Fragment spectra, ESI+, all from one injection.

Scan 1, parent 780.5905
MAIN PEAKS [above 25% of base peak] | 57.0710 [C4H9+], 67.0553 [C5H7+], 71.0866 [C5H11+], 81.0708 [C6H9+], 85.1020 [C6H13+], 93.0707 [C7H9+], 95.0862 [C7H11+], 121.1015 [C9H13+], 389.3050 [C25H41O3+], 390.3088
OTHER PEAKS [below 25%] | 57.0346 [C3H5O+], 69.0343 [C4H5O+], 69.0708 [C5H9+], 79.0550 [C6H7+], 83.0862 [C6H11+], 91.0549 [C7H7+], 97.0654 [C6H9O+], 105.0704 [C8H9+], 107.0862 [C8H11+], 109.1017 [C8H13+], 119.0859 [C9H11+], 133.1015 [C10H13+], 135.0808 [C9H11O+], 135.1169 [C10H15+], 184.0736 [C5H15NO4P+], 294.3158 [C20H40N+], 307.2992 [C21H39O+], 392.2912
Interpretation: Ion formula C45H83NO7P+; adduct and structure open. Likely class: Glycerophospholipids. It comes off at 12.9 min.

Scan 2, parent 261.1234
MAIN PEAKS [above 25% of base peak] | 86.0608 [C4H8NO+], 120.0812 [C8H10N+], 261.1241 [precursor]
OTHER PEAKS [below 25%] | 68.0505 [C4H6N+], 70.0661 [C4H8N+], 73.0656 [C4H9O+], 101.0604 [C5H9O2+], 105.0704 [C8H9+], 107.0864 [C8H11+], 114.0556 [C5H8NO2+], 121.0845, 129.0552 [C6H9O3+], 136.0763 [C8H10NO+], 149.0239 [C8H5O3+], 159.0801 [C11H11O+], 159.1171 [C12H15+], 170.0684, 187.0757 [C12H11O2+ (C2H6N2O lost)], 187.1106, 189.0762, 201.1283, 204.1381, 215.1188 [C13H15N2O+ (CH2O2 lost)], 219.1740, 233.1287 [C13H17N2O2+ (CO lost)]
Interpretation: Ion formula C14H17N2O3+; adduct and structure open. Likely class: Carboxylic acids and derivatives. It comes off at 12.9 min.

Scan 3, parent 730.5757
MAIN PEAKS [above 25% of base peak] | 69.0709 [C5H9+], 81.0708 [C6H9+], 83.0864 [C6H11+], 95.0863 [C7H11+], 339.2895 [C21H39O3+], 367.3205 [C23H43O3+]
OTHER PEAKS [below 25%] | 57.0710 [C4H9+], 67.0552 [C5H7+], 69.0345 [C4H5O+], 71.0865 [C5H11+], 85.1020 [C6H13+], 93.0707 [C7H9+], 97.0655 [C6H9O+], 97.1020 [C7H13+], 107.0862 [C8H11+], 109.1018 [C8H13+], 111.1172 [C8H15+], 121.1016 [C9H13+], 123.1173 [C9H15+], 135.1172 [C10H15+], 149.1326 [C11H17+], 266.2839 [C18H36N+], 294.3152 [C20H40N+], 307.2997 [C21H39O+], 340.2929, 364.2606 [C18H39NO4P+], 368.3240, 392.2923 [C20H43NO4P+]
Interpretation: Ion formula C41H81NO7P+; adduct and structure open. Likely class: Glycerophospholipids. It comes off at 12.9 min.

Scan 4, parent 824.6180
MAIN PEAKS [above 25% of base peak] | 67.0553 [C5H7+], 69.0708 [C5H9+], 71.0865 [C5H11+], 81.0708 [C6H9+], 83.0863 [C6H11+], 85.1020 [C6H13+], 95.0863 [C7H11+], 97.1019 [C7H13+], 109.1017 [C8H13+], 119.0858 [C9H11+], 135.0809 [C9H11O+], 683.5981 [C45H79O4+], 684.6013
OTHER PEAKS [below 25%] | 79.0550 [C6H7+], 91.0550 [C7H7+], 93.0706 [C7H9+], 105.0702 [C8H9+], 107.0858 [C8H11+], 111.1175 [C8H15+], 117.0704 [C9H9+], 121.1014 [C9H13+], 123.1171 [C9H15+], 133.1013 [C10H13+], 209.1170 [C12H17O3+], 227.0825, 267.2678 [C18H35O+], 386.3415 [C26H44NO+], 737.3576
Interpretation: PE 42:4, C47H86NO8P, [M+H]+; phosphatidylethanolamine by its class-specific fragments. It comes off at 12.9 min.

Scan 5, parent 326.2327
MAIN PEAKS [above 25% of base peak] | 86.0972 [C5H12N+], 98.9850, 132.1024 [C6H14NO2+]
OTHER PEAKS [below 25%] | 69.0708 [C5H9+], 81.0708 [C6H9+], 89.0605, 95.0863 [C7H11+], 101.0604 [C5H9O2+], 105.0706 [C8H9+], 107.0862 [C8H11+], 109.1015 [C8H13+], 121.1016 [C9H13+], 128.1075 [C7H14NO+], 133.0863, 133.1025 [C10H13+], 135.1172 [C10H15+], 149.1326 [C11H17+], 151.1121 [C10H15O+], 153.1270 [C10H17O+], 161.1327 [C12H17+], 163.1479 [C12H19+], 174.9927, 179.1432 [C12H19O+], 181.0860 [C10H13O3+], 265.1222, 268.3004, 280.2274 [C17H30NO2+ (CH2O2 lost)], 310.3105
Interpretation: C18H32NO4+; most likely C18H31NO4 as [M+H]+. No structure assigned. Likely class: Carboxylic acids and derivatives. It comes off at 12.9 min.
Possible structures for C18H31NO4 [M+H]+ (probability): N-<9,10-dihydrojasmonoyl>-(S)-isoleucine, CCCCCC1C(=O)CCC1CC(=O)NC(C(=O)O)C(C)CC, p=0.11 | none of these, p=0.89

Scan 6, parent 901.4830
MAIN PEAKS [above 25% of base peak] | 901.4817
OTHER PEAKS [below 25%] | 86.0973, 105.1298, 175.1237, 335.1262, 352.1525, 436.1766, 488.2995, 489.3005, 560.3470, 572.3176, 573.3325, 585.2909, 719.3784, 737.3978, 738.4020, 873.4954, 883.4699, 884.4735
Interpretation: Unassigned. It comes off at 12.9 min.

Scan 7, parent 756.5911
MAIN PEAKS [above 25% of base peak] | 367.3207 [C23H43O3+]
OTHER PEAKS [below 25%] | 55.0554, 57.0347 [C3H5O+], 57.0710 [C4H9+], 67.0553 [C5H7+], 69.0346 [C4H5O+], 69.0709 [C5H9+], 71.0865 [C5H11+], 81.0708 [C6H9+], 83.0864 [C6H11+], 85.1020 [C6H13+], 93.0707 [C7H9+], 95.0864 [C7H11+], 97.0658 [C6H9O+], 97.1020 [C7H13+], 107.0860 [C8H11+], 109.1017 [C8H13+], 111.1173 [C8H15+], 121.1016 [C9H13+], 123.1173 [C9H15+], 135.0809 [C9H11O+], 135.1172 [C10H15+], 149.1328 [C11H17+], 292.3000 [C20H38N+], 293.2806, 339.2909 [C21H39O3+], 368.3240, 390.2763 [C20H41NO4P+]
Interpretation: C43H83NO7P+; most likely C43H82NO7P as [M+H]+. No structure assigned. Likely class: Glycerophospholipids. It comes off at 12.9 min.

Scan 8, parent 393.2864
MAIN PEAKS [above 25% of base peak] | 149.0235 [C8H5O3+], 376.2594 [C21H34N3O3+ (NH3 lost)], 377.2625
OTHER PEAKS [below 25%] | 71.0865 [C5H11+], 150.0269
Interpretation: Best ion formula, uncertain: C21H37N4O3+. It comes off at 13.0 min.
Possible structures for C21H33N3O3 [M+NH4]+ (probability): CC(C)(C)C(=O)Nc1cc(NC(=O)C(C)(C)C)cc(NC(=O)C(C)(C)C)c1, p=0.25 | none of these, p=0.75

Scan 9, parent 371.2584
MAIN PEAKS [above 25% of base peak] | 105.0706 [C8H9+], 353.2477 [C24H33O2+ (H2O lost)], 371.2584 [precursor]
OTHER PEAKS [below 25%] | 73.0296 [C3H5O2+], 81.0708 [C6H9+], 89.0606, 95.0866 [C7H11+], 100.1128, 106.0739, 109.1017 [C8H13+], 115.0758 [C6H11O2+], 121.1015 [C9H13+], 133.0865, 133.1017 [C10H13+], 142.1593, 147.1172 [C11H15+], 165.0552 [C9H9O3+], 173.1330 [C13H17+], 182.1909, 184.2065, 227.1431 [C16H19O+], 229.1582, 240.2690, 245.1540 [C16H21O2+], 283.2642, 335.2366 [C24H31O+ (2 H2O lost)], 354.2496, 355.2637
Interpretation: Ion formula C24H35O3+; adduct and structure open. May be an in-source fragment. It comes off at 13.0 min.

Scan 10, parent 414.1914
MAIN PEAKS [above 25% of base peak] | 89.0605, 100.1128 [C6H14N+], 105.0705 [C8H9+], 185.1328 [C14H17+], 211.1117 [C15H15O+], 213.1276 [C15H17O+], 239.1062, 265.1231 [C18H17O2+], 336.1600 [C21H22NO3+ (C2H6O3 lost)]
OTHER PEAKS [below 25%] | 73.0293 [C3H5O2+], 133.0863, 135.0811 [C9H11O+], 157.1015 [C12H13+], 159.1170 [C12H15+], 183.1170 [C14H15+], 187.1122 [C13H15O+], 197.0443 [C9H9O5+], 212.1173, 237.1269, 241.1218, 253.1224 [C17H17O2+], 263.1075 [C18H15O2+], 271.1331 [C17H19O3+], 283.1335 [C18H19O3+], 293.1530, 318.1490 [C21H20NO2+ (C2H8O4 lost)], 354.1703 [C21H24NO4+ (C2H4O2 lost)], 364.1549 [C22H22NO4+ (CH6O2 lost)]
Interpretation: C23H28NO6+; most likely C23H27NO6 as [M+H]+. No structure assigned. It comes off at 13.0 min.

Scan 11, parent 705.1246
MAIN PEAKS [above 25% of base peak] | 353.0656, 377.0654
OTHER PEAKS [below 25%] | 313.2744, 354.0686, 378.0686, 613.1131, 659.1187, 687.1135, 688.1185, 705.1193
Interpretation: Unassigned. It comes off at 13.0 min.

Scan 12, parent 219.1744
MAIN PEAKS [above 25% of base peak] | 205.1590 [C14H21O+ (CH2 lost)], 219.1745 [precursor]
OTHER PEAKS [below 25%] | 73.0658 [C4H9O+], 89.0606, 101.0603, 105.0705 [C8H9+], 119.0858 [C9H11+], 121.0289, 121.1014 [C9H13+ (C6H10O lost)], 133.1014 [C10H13+ (C5H10O lost)], 135.1174 [C10H15+ (C5H8O lost)], 159.1170 [C12H15+ (C3H8O lost)], 160.1206, 161.0954, 161.1330 [C12H17+ (C3H6O lost)], 175.1488 [C13H19+ (C2H4O lost)], 177.1276 [C12H17O+ (C3H6 lost)], 187.1126, 203.1437 [C14H19O+ (CH4 lost)], 203.1798, 206.1622
Interpretation: Ion formula C15H23O+; adduct and structure open. It comes off at 13.0 min.
Possible structures for C15H24O2 [M+H-H2O]+ (probability): 2,6-di-tert-butyl-4-methoxyphenol, COc1cc(C(C)(C)C)c(O)c(C(C)(C)C)c1, p=0.12 | 3,5-Di-tert-butyl-4-hydroxybenzyl alcohol, CC(C)(C)c1cc(CO)cc(C(C)(C)C)c1O, p=0.10 | none of these, p=0.78

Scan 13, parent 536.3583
MAIN PEAKS [above 25% of base peak] | 135.0808 [C9H11O+], 209.1175 [C12H17O3+], 279.1956 [C17H27O3+]
OTHER PEAKS [below 25%] | 71.0865 [C5H11+], 73.0658 [C4H9O+], 105.0705 [C8H9+], 136.0841, 145.1225 [C8H17O2+], 161.0962 [C11H13O+], 173.0963 [C12H13O+], 191.1069 [C12H15O2+], 210.1208, 263.1643 [C16H23O3+], 280.1991, 281.1750 [C16H25O4+], 282.2790 [C18H36NO+], 357.2788 [C24H37O2+]
Interpretation: C30H50NO7+; most likely C30H46O7 as [M+NH4]+. No structure assigned. It comes off at 13.0 min.

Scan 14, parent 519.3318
MAIN PEAKS [above 25% of base peak] | 105.0706 [C8H9+], 135.0809 [C9H11O+], 209.1175 [C12H17O3+], 279.1957 [C17H27O3+]
OTHER PEAKS [below 25%] | 71.0865 [C5H11+], 73.0658 [C4H9O+], 75.0450 [C3H7O2+], 89.0606, 100.1128, 133.0865, 136.0843, 145.1227 [C8H17O2+], 161.0963 [C11H13O+], 173.0963 [C12H13O+], 191.1067 [C12H15O2+], 210.1207, 213.1281 [C15H17O+], 257.1175 [C16H17O3+], 280.1994, 281.1753 [C16H25O4+], 336.1611, 357.2785 [C24H37O2+]
Interpretation: Ion formula C30H47O7+; adduct and structure open. This ion alone may not settle the call. It comes off at 13.0 min.

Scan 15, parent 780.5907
MAIN PEAKS [above 25% of base peak] | 57.0710 [C4H9+], 67.0553 [C5H7+], 69.0709 [C5H9+], 71.0865 [C5H11+], 79.0553 [C6H7+], 81.0708 [C6H9+], 85.1020 [C6H13+], 93.0707 [C7H9+], 95.0862 [C7H11+], 109.1018 [C8H13+], 121.1017 [C9H13+], 294.3168 [C20H40N+], 389.3049 [C25H41O3+], 390.3086, 392.2917 [C20H43NO4P+]
OTHER PEAKS [below 25%] | 57.0346 [C3H5O+], 69.0347 [C4H5O+], 83.0864 [C6H11+], 91.0549 [C7H7+], 97.1021 [C7H13+], 105.0705 [C8H9+], 107.0859 [C8H11+], 119.0859 [C9H11+], 133.1019 [C10H13+], 135.0817 [C9H11O+], 135.1173 [C10H15+], 184.0742 [C5H15NO4P+], 307.3010 [C21H39O+]
Interpretation: Ion formula C45H83NO7P+; adduct and structure open. Likely class: Glycerophospholipids. It comes off at 13.0 min.

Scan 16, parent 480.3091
MAIN PEAKS [above 25% of base peak] | 335.2371 [C17H36O4P+], 339.2903 [C21H39O3+], 340.2935, 353.2476 [C17H38O5P+], 357.2790, 371.2582 [C17H40O6P+], 372.2615
OTHER PEAKS [below 25%] | 62.0611 [C2H8NO+], 69.0709 [C5H9+], 73.0658 [C4H9O+], 81.0708 [C6H9+], 83.0864 [C6H11+], 86.0609 [C4H8NO+], 89.0606 [C4H9O2+], 95.0863 [C7H11+], 97.1020 [C7H13+], 105.0705 [C8H9+], 115.0757 [C6H11O2+], 211.1485 [C16H19+], 229.1592 [C16H21O+], 243.1747 [C17H23O+], 308.2942, 317.2266 [C17H34O3P+], 336.2403, 354.2510, 355.2599, 358.2813, 373.2646
Interpretation: LPE 18:1, C23H46NO7P, [M+H]+; lysophosphatidylethanolamine by its class-specific fragments. It comes off at 13.0 min.

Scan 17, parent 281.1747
MAIN PEAKS [above 25% of base peak] | 83.0500 [C5H7O+], 135.0810 [C9H11O+]
OTHER PEAKS [below 25%] | 55.0552 [C4H7+], 57.0710 [C4H9+], 67.0552 [C5H7+], 69.0709 [C5H9+], 71.0865 [C5H11+], 73.0658 [C4H9O+], 75.0450 [C3H7O2+], 81.0708 [C6H9+], 83.0864 [C6H11+], 84.0532, 89.0604, 95.0863 [C7H11+], 105.0704 [C8H9+], 109.1020 [C8H13+], 121.1018 [C9H13+], 123.1174 [C9H15+], 125.0603 [C7H9O2+], 136.0846, 143.0705 [C7H11O3+], 149.0235 [C8H5O3+], 165.0912 [C10H13O2+], 179.1069 [C11H15O2+], 193.0861 [C11H13O3+ (C5H12O lost)], 211.0969 [C11H15O4+ (C5H10 lost)], 228.0245, 281.1747 [precursor]
Interpretation: Ion formula C16H25O4+; adduct and structure open. It comes off at 13.1 min.

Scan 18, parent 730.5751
MAIN PEAKS [above 25% of base peak] | 81.0708 [C6H9+], 83.0864 [C6H11+], 95.0863 [C7H11+], 339.2894 [C21H39O3+], 367.3205 [C23H43O3+]
OTHER PEAKS [below 25%] | 57.0710 [C4H9+], 67.0552 [C5H7+], 69.0709 [C5H9+], 71.0865 [C5H11+], 85.1019 [C6H13+], 93.0707 [C7H9+], 97.0655 [C6H9O+], 97.1019 [C7H13+], 107.0862 [C8H11+], 109.1017 [C8H13+], 111.1173 [C8H15+], 121.1016 [C9H13+], 123.1173 [C9H15+], 135.1171 [C10H15+], 149.1326 [C11H17+], 265.2518, 266.2839 [C18H36N+], 294.3154 [C20H40N+], 307.2997 [C21H39O+], 340.2927, 364.2615 [C18H39NO4P+], 368.3239, 392.2917 [C20H43NO4P+]
Interpretation: Ion formula C41H81NO7P+; adduct and structure open. Likely class: Glycerophospholipids. It comes off at 13.1 min.

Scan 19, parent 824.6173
MAIN PEAKS [above 25% of base peak] | 67.0552 [C5H7+], 71.0866 [C5H11+], 81.0707 [C6H9+], 83.0864 [C6H11+], 85.1020 [C6H13+], 93.0708 [C7H9+], 95.0863 [C7H11+], 109.1018 [C8H13+], 683.5974 [C45H79O4+], 684.6003
OTHER PEAKS [below 25%] | 69.0709 [C5H9+], 79.0550 [C6H7+], 91.0549 [C7H7+], 97.1021 [C7H13+], 105.0705 [C8H9+], 107.0858 [C8H11+], 111.1171 [C8H15+], 119.0860 [C9H11+], 121.1014 [C9H13+], 123.1171 [C9H15+], 131.0859 [C10H11+], 133.1021 [C10H13+], 135.0809 [C9H11O+], 161.1327 [C12H17+], 227.0834 [C11H16O3P+], 267.2683 [C18H35O+], 341.3051 [C21H41O3+], 386.3387
Interpretation: [M+H]+ of PE 42:4, C47H86NO8P (rule-based lipid annotation). It comes off at 13.1 min.

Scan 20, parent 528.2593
MAIN PEAKS [above 25% of base peak] | 59.0502 [C3H7O+], 100.1128 [C6H14N+], 211.1120 [C15H15O+]
OTHER PEAKS [below 25%] | 57.0345 [C3H5O+], 83.0864 [C6H11+], 101.1161, 105.0705 [C8H9+], 115.0757 [C6H11O2+], 117.0548 [C5H9O3+], 135.0810 [C9H11O+], 153.0546 [C8H9O3+], 157.0862 [C8H13O3+], 173.1171 [C9H17O3+], 179.0706 [C10H11O3+], 185.1324 [C14H17+], 213.1277 [C15H17O+], 227.0832, 229.0806, 239.1069 [C16H15O2+], 268.1332 [C17H18NO2+], 318.1483 [C21H20NO2+], 321.2583 [C24H33+], 339.2686 [C24H35O+], 340.2708, 346.1429, 389.3038, 431.3160, 432.3204
Interpretation: Ion formula C29H38NO8+; adduct and structure open. This ion alone may not settle the call. It comes off at 13.1 min.

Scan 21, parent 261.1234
MAIN PEAKS [above 25% of base peak] | 86.0609 [C4H8NO+], 120.0812 [C8H10N+], 261.1236 [precursor]
OTHER PEAKS [below 25%] | 57.0709 [C4H9+], 59.0501 [C3H7O+], 68.0504 [C4H6N+], 70.0660 [C4H8N+], 73.0656 [C4H9O+], 105.0704 [C8H9+], 114.0554 [C5H8NO2+], 115.0755 [C6H11O2+], 121.0847, 129.0550 [C6H9O3+], 136.0758 [C8H10NO+], 159.0803 [C11H11O+], 159.1167 [C12H15+], 170.0684, 171.0645, 187.1105, 189.0756, 201.1276, 204.1387, 215.1188 [C13H15N2O+ (CH2O2 lost)], 219.1747, 233.1280, 259.1326
Interpretation: Ion formula C14H17N2O3+; adduct and structure open. Likely class: Carboxylic acids and derivatives. It comes off at 13.1 min.

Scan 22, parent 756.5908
MAIN PEAKS [above 25% of base peak] | 367.3208 [C23H43O3+], 368.3243
OTHER PEAKS [below 25%] | 57.0710 [C4H9+], 67.0553 [C5H7+], 69.0709 [C5H9+], 71.0866 [C5H11+], 81.0708 [C6H9+], 83.0864 [C6H11+], 85.1020 [C6H13+], 93.0706 [C7H9+], 95.0863 [C7H11+], 97.0655 [C6H9O+], 97.1020 [C7H13+], 107.0863 [C8H11+], 109.1017 [C8H13+], 111.1174 [C8H15+], 121.1017 [C9H13+], 123.1175 [C9H15+], 135.0809 [C9H11O+], 135.1173 [C10H15+], 149.1329 [C11H17+], 173.0961 [C12H13O+], 209.1178 [C12H17O3+], 292.3000 [C20H38N+], 293.2803, 339.2898 [C21H39O3+], 390.2770 [C20H41NO4P+], 391.2792
Interpretation: C43H83NO7P+; most likely C43H82NO7P as [M+H]+. No structure assigned. Likely class: Glycerophospholipids. It comes off at 13.1 min.

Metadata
Sample origin: Fusarium fujikuroi
Mass spectrometer: Q Exactive
Study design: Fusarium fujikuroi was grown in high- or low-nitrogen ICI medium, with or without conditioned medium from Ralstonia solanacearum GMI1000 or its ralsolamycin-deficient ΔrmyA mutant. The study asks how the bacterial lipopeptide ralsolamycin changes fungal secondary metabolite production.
Treatment: unconditioned medium control
Medium: low-nitrogen ICI medium (6 mM NH4NO3)
Material: culture extract
Data set: Fusarium
Keywords: Co-Culture 10% ICI 100% ICI
